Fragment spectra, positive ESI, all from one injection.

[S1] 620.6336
119.0827(6) | 254.2829(160) <C17H36N+> | 266.2854(17) <C18H36N+> | 269.2255(104) |
272.2967(42) <C17H38NO+> | 284.2965(20) <C18H38NO+> | 307.2676(6) | 349.3537(8) |
354.3758(18) <C23H48NO+> | 378.3781(6) | 602.4539(7) | 602.6216(265) <C41H80NO+ (loss of H2O)> |
603.5643(44) | 620.6335(1000) <C41H82NO2+ precursor>
Annotation: Composition C41H82NO2+; not identified further. Estimated probability 0.97. It comes off at 8.8 min.

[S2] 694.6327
339.2897(173) <C21H39O3+> | 367.3204(28) | 395.3521(212) <C25H47O3+> | 579.5338(83) <C37H71O4+ (loss of C6H13NO)> |
659.5966(1000) <C43H79O4+ (loss of H2O + NH3)> | 677.6058(56) <C43H81O5+ (loss of NH3)> | 694.6325(258) <C43H84NO5+ precursor>
Annotation: Head-group and chain ions give diacylglycerol: DG 18:1_22:1, C43H80O5, [M+NH4]+. Double-bond positions are not determined. It comes off at 8.9 min.

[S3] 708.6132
59.0636(80) | 263.2364(16) | 265.2523(27) | 407.3152(61) <C25H43O4+> |
409.3313(765) <C25H45O4+> | 411.3471(231) <C25H47O4+> | 435.3465(258) <C27H47O4+> | 437.3628(62) <C27H49O4+> |
575.5023(318) <C37H67O4+ (loss of C6H15NO2)> | 603.5336(475) <C39H71O4+ (loss of C4H11NO2)> | 632.6356(25) | 691.5895(30) |
708.6133(1000) <C43H82NO6+ precursor>
Annotation: triacylglycerol; TG 40:2; C43H78O6; [M+NH4]+. It comes off at 8.9 min.

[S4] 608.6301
268.2993(237) <C18H38N+> | 286.3109(38) <C18H40NO+> | 311.2547(7) | 337.2810(7) |
340.3577(85) <C22H46NO+> | 573.4888(14) | 590.6219(297) <C40H80NO+ (loss of H2O)> | 591.4828(11) |
591.5720(13) | 606.6737(10) | 608.6336(1000) <C40H82NO2+ precursor>
Annotation: C40H82NO2+; most likely C40H81NO2 as [M+H]+. No structure assigned. Class: Fatty Acyls. Estimated probability 1.00. It comes off at 8.9 min.
Chance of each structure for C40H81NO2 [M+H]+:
- 0.30 N-[(2S,3R)-3-hydroxyoctadecan-2-yl]docosanamide, CCCCCCCCCCCCCCCCCCCCCC(=O)NC(C)C(O)CCCCCCCCCCCCCCC
- 0.05 CCCCCCCCCCCCCCCCCCCCCC(=O)NC(CO)CCCCCCCCCCCCCCCC (in silico)
- 0.65 none of these

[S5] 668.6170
339.2899(332) <C21H39O3+> | 341.3069(21) | 367.3218(21) | 369.3372(353) <C23H45O3+> |
633.5808(1000) <C41H77O4+ (loss of H2O + NH3)> | 651.5892(52) <C41H79O5+ (loss of NH3)> | 668.6178(211) <C41H82NO5+ precursor>
Annotation: [M+NH4]+ of DG 18:1_20:0, C41H78O5 (rule-based lipid annotation). Double-bond positions are not determined. It comes off at 8.9 min.

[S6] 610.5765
247.2418(64) <C18H31+> | 265.2523(159) <C18H33O+> | 283.2591(24) | 311.2548(33) |
311.2943(158) <C20H39O2+> | 313.2750(47) <C19H37O3+> | 325.2704(31) | 337.2738(62) |
339.2919(46) <C21H39O3+> | 511.4913(21) | 529.4973(122) <C36H65O2+ (loss of C2H11NO2)> | 547.5078(581) <C36H67O3+ (loss of C2H9NO)> |
575.5029(191) | 593.5482(1000) <C38H73O4+ (loss of NH3)> | 610.5731(400) <C38H76NO4+ precursor>
Annotation: C38H76NO4+; most likely C38H72O4 as [M+NH4]+. No structure assigned. Estimated probability 0.98. It comes off at 8.8 min.
Chance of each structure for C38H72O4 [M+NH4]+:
- 0.08 2-[(Z)-octadec-9-enoyl]oxyicosanoic acid, CCCCCCCCC=CCCCCCCCC(=O)OC(CCCCCCCCCCCCCCCCCC)C(=O)O
- 0.92 none of these

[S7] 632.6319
252.2685(101) <C17H34N+> | 264.2679(567) <C18H34N+> | 282.2794(159) <C18H36NO+> | 368.3901(39) <C24H50NO+> |
602.6226(60) <C41H80NO+ (loss of CH2O)> | 614.6223(223) <C42H80NO+ (loss of H2O)> | 632.6313(1000) <C42H82NO2+ precursor>
Annotation: Composition C42H82NO2+; not identified further. Class: Sphingolipids. Estimated probability 1.00. It comes off at 8.9 min.

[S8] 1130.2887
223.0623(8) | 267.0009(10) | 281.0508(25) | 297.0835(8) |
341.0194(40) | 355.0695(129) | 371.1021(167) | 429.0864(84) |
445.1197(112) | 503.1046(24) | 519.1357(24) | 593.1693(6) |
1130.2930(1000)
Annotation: Unknown. It comes off at 8.9 min.

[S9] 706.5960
59.0634(13) | 184.0742(10) | 263.2378(20) <C18H31O+> | 265.2542(8) |
289.2491(10) | 337.2767(7) | 339.2922(7) | 383.3181(51) |
405.3036(13) | 407.3158(273) <C25H43O4+> | 409.3312(269) <C25H45O4+> | 411.3465(25) <C25H47O4+> |
433.3313(75) <C27H45O4+> | 435.3466(42) <C27H47O4+> | 573.4868(50) <C37H65O4+ (loss of C6H15NO2)> | 575.5021(49) <C37H67O4+ (loss of C6H13NO2)> |
601.5200(312) <C39H69O4+ (loss of C4H11NO2)> | 629.5483(13) <C41H73O4+ (loss of C2H7NO2)> | 630.6376(7) | 671.5733(21) |
689.5733(46) <C43H77O6+ (loss of NH3)> | 706.5969(1000) <C43H80NO6+ precursor>
Annotation: [M+NH4]+ of TG 40:3, C43H76O6 (rule-based lipid annotation). Sum composition; the individual chains are not resolved. It comes off at 8.6 min.

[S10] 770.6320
184.0721(18) | 293.2281(19) <C22H29+> | 311.2353(23) <C22H31O+> | 341.3057(9) |
423.3849(16) <C27H51O3+> | 425.3621(284) <C26H49O4+> | 449.3553(14) | 469.3336(72) <C30H45O4+> |
471.3513(17) | 497.3637(27) <C32H49O4+> | 599.4981(23) | 603.5378(26) |
623.5051(41) <C41H67O4+ (loss of C7H17NO2)> | 627.5367(15) <C41H71O4+ (loss of C7H13NO2)> | 628.5261(23) <C40H70NO4+ (loss of C8H14O2)> | 629.5471(228) <C41H73O4+ (loss of C7H11NO2)> |
651.5334(54) <C43H71O4+ (loss of C5H13NO2)> | 712.6196(14) <C46H82NO4+ (loss of C2H2O2)> | 735.6212(37) <C48H81NO4+•> | 735.6709(9) |
753.6311(84) <C48H83NO5+•> | 770.6265(1000) <C48H84NO6+ precursor>
Annotation: Precursor ion composition C48H84NO6+; no structure assigned. It comes off at 8.9 min.

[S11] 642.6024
313.2740(43) <C19H37O3+> | 341.3056(119) <C21H41O3+> | 369.3363(58) <C23H45O3+> | 607.5647(1000) <C39H75O4+ (loss of H2O + NH3)> |
625.5761(22) | 642.6034(101) <C39H80NO5+ precursor>
Annotation: Tentative composition C39H80NO5+. It comes off at 8.8 min.

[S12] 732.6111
184.0727(357) | 261.2176(14) | 289.2551(13) | 339.2879(15) <C21H39O3+> |
407.3123(20) | 409.3323(129) <C25H45O4+> | 433.3318(167) <C27H45O4+> | 435.3481(110) <C27H47O4+> |
437.3635(71) <C27H49O4+> | 461.3606(55) <C29H49O4+> | 521.4518(17) | 545.4550(16) <C35H61O4+ (loss of C10H21NO2)> |
547.3306(39) | 573.4840(72) | 575.4965(45) | 599.5027(76) <C39H67O4+ (loss of C6H15NO2)> |
601.5146(159) | 627.5322(99) <C41H71O4+ (loss of C4H11NO2)> | 697.5571(15) | 697.5876(20) |
715.5871(83) <C45H79O6+ (loss of NH3)> | 732.6104(1000) <C45H82NO6+ precursor>
Annotation: Lipid: TG 42:4 (C45H78O6, [M+NH4]+). It comes off at 8.7 min.

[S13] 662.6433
252.2672(29) | 262.2534(36) | 264.2684(341) <C18H34N+> | 278.2825(33) |
282.2789(54) <C18H36NO+> | 626.6208(104) <C43H80NO+ (loss of 2 H2O)> | 644.6337(1000) <C43H82NO2+ (loss of H2O)> | 662.6411(317) <C43H84NO3+ precursor>
Annotation: Fragments are those of a ceramide. Mass fits Cer 18:1;O2/25:1, C43H83NO3, as [M+H]+. Double-bond positions are not determined. It comes off at 8.7 min.

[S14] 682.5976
265.2519(26) | 381.3022(32) <C23H41O4+> | 383.3156(473) <C23H43O4+> | 409.3315(750) <C25H45O4+> |
411.3484(16) | 577.5189(699) <C37H69O4+ (loss of C4H11NO2)> | 664.6574(27) | 682.5964(1000) <C41H80NO6+ precursor>
Annotation: C41H80NO6+; most likely C41H76O6 as [M+NH4]+. No structure assigned. Estimated probability 0.99. It comes off at 8.8 min.

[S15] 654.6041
339.2900(251) <C21H39O3+> | 341.3057(24) | 353.3042(26) | 355.3209(263) <C22H43O3+> |
619.5654(1000) <C40H75O4+ (loss of H2O + NH3)> | 637.5792(48) <C40H77O5+ (loss of NH3)> | 654.6014(306) <C40H80NO5+ precursor>
Annotation: [M+NH4]+ of DG 18:1_19:0, C40H76O5 (rule-based lipid annotation). Chain lengths come from the fragments; sn-positions and double-bond positions are open. It comes off at 8.7 min.

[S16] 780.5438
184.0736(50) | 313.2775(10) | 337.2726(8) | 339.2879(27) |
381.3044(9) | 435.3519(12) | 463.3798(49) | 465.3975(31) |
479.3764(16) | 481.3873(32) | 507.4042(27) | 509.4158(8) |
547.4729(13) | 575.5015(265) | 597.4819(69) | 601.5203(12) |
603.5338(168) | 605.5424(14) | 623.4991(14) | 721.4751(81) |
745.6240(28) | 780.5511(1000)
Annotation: No confident match or formula. It comes off at 8.6 min.

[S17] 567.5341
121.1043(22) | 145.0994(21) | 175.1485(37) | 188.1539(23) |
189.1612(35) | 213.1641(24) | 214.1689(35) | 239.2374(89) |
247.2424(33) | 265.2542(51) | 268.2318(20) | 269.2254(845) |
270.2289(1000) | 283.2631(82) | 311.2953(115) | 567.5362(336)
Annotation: Not annotated. It comes off at 8.7 min.

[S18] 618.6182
250.2529(49) <C17H32N+> | 252.2687(58) <C17H34N+> | 264.2684(479) <C18H34N+> | 282.2789(83) <C18H36NO+> |
354.3728(17) | 588.6050(37) <C40H78NO+ (loss of CH2O)> | 600.6064(161) <C41H78NO+ (loss of H2O)> | 618.6164(1000) <C41H80NO2+ precursor>
Annotation: Composition C41H80NO2+; not identified further. Class: Sphingolipids. Estimated probability 1.00. It comes off at 8.7 min.

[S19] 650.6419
266.2844(56) <C18H36N+> | 284.2951(117) <C18H38NO+> | 302.3053(32) | 614.6212(59) <C42H80NO+ (loss of 2 H2O)> |
632.6328(1000) <C42H82NO2+ (loss of H2O)> | 650.6436(838) <C42H84NO3+ precursor>
Annotation: Composition C42H84NO3+; not identified further. Class: Sphingolipids. Estimated probability 1.00. It comes off at 8.6 min.

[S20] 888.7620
337.2765(21) | 549.4885(32) | 571.4716(82) <C37H63O4+> | 573.4888(91) <C37H65O4+> |
575.4991(174) | 577.5179(25) | 589.4833(77) <C37H65O5+> | 590.4871(33) |
591.4911(65) | 597.4862(96) | 599.5031(108) <C39H67O4+> | 601.5199(104) <C39H69O4+> |
603.5359(55) <C39H71O4+> | 617.5102(39) | 787.5986(23) | 835.7117(54) |
853.7277(1000) <C55H97O6+ (loss of H2O + NH3)> | 871.7321(76) | 888.7619(763) <C55H102NO7+ precursor>
Annotation: C55H102NO7+; most likely C55H98O7 as [M+NH4]+. No structure assigned. Class: Glycerolipids. Estimated probability 0.98. It comes off at 9.0 min.

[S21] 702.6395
165.0909(252) <C10H13O2+> | 203.1792(24) | 269.2302(35) | 287.2356(39) |
313.2545(36) | 361.2726(40) | 387.2896(95) | 389.3026(25) |
429.3766(44) | 445.3349(23) | 446.3329(30) | 578.5200(21) |
600.5089(23) | 653.5303(21) | 667.5992(154) <C45H79O3+ (loss of H2O + NH3)> | 685.6099(1000) <C45H81O4+ (loss of NH3)>
Annotation: C45H84NO4+ fits the precursor and fragments; [M+NH4]+ of C45H80O4. Structure not assigned. It comes off at 9.0 min.

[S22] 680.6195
337.2727(87) <C21H37O3+> | 339.2896(110) <C21H39O3+> | 353.3056(48) <C22H41O3+> | 355.3202(29) |
367.3217(48) <C23H43O3+> | 381.3022(46) <C23H41O4+> | 381.3355(119) <C24H45O3+> | 383.3506(140) <C24H47O3+> |
407.3156(98) | 495.2607(40) | 551.3247(54) | 575.4966(24) |
577.5150(88) | 607.3860(75) | 645.5792(1000) <C42H77O4+ (loss of H2O + NH3)> | 663.4548(210) |
663.5919(65) <C42H79O5+ (loss of NH3)>
Annotation: C42H82NO5+; most likely C42H78O5 as [M+NH4]+. No structure assigned. Class: Glycerolipids. Estimated probability 1.00. It comes off at 8.7 min.

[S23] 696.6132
265.2532(21) | 395.3162(41) <C24H43O4+> | 397.3312(462) <C24H45O4+> | 423.3471(677) <C26H47O4+> |
577.5181(739) <C37H69O4+ (loss of C5H13NO2)> | 581.5408(17) | 591.5303(15) | 605.5463(31) |
661.6019(35) | 678.6716(22) | 679.5870(18) | 696.6128(1000) <C42H82NO6+ precursor>
Annotation: C42H82NO6+; most likely C42H78O6 as [M+NH4]+. No structure assigned. Class: Glycerolipids. Estimated probability 0.98. It comes off at 9.0 min.

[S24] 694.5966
59.0636(40) | 265.2528(27) | 395.3149(724) <C24H43O4+> | 397.3306(182) <C24H45O4+> |
421.3306(248) <C26H45O4+> | 423.3459(113) <C26H47O4+> | 575.5026(363) <C37H67O4+ (loss of C5H13NO2)> | 579.5335(104) <C37H71O4+ (loss of C5H9NO2)> |
603.5330(322) <C39H71O4+ (loss of C3H9NO2)> | 659.5837(16) | 677.5714(35) <C42H77O6+ (loss of NH3)> | 694.5953(1000) <C42H80NO6+ precursor>
Annotation: C42H80NO6+; most likely C42H76O6 as [M+NH4]+. No structure assigned. Class: Glycerolipids. Estimated probability 0.94. It comes off at 8.7 min.

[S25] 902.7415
184.0731(68) <C9H12O4+•> | 275.2036(9) | 293.2111(113) <C18H29O3+> | 575.5001(372) <C37H67O4+> |
577.5156(9) | 601.5140(10) | 603.4604(188) <C37H63O6+> | 603.5338(59) <C39H71O4+> |
605.4763(253) <C37H65O6+> | 629.4768(389) <C39H65O6+> | 631.4937(240) <C39H67O6+> | 815.6978(246) <C51H93NO6+•> |
867.7077(64) <C55H95O7+ (loss of H2O + NH3)> | 885.7162(123) <C55H97O8+ (loss of NH3)> | 902.7328(1000)
Annotation: Level 4: C55H100NO8+. It comes off at 8.7 min.

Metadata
Study design: Mice fed a 5% ethanol diet for 10 days were injected with adenovirus expressing shRNA against Bmal1 or a control shRNA (Lacz) to test how Bmal1 knockdown affects liver metabolism. Liver tissue from each group was pooled. Pooled plasma, lipid standards and pooled experiment samples served as QC and standards.
Run type: pooled QC
Method: positive mode
Data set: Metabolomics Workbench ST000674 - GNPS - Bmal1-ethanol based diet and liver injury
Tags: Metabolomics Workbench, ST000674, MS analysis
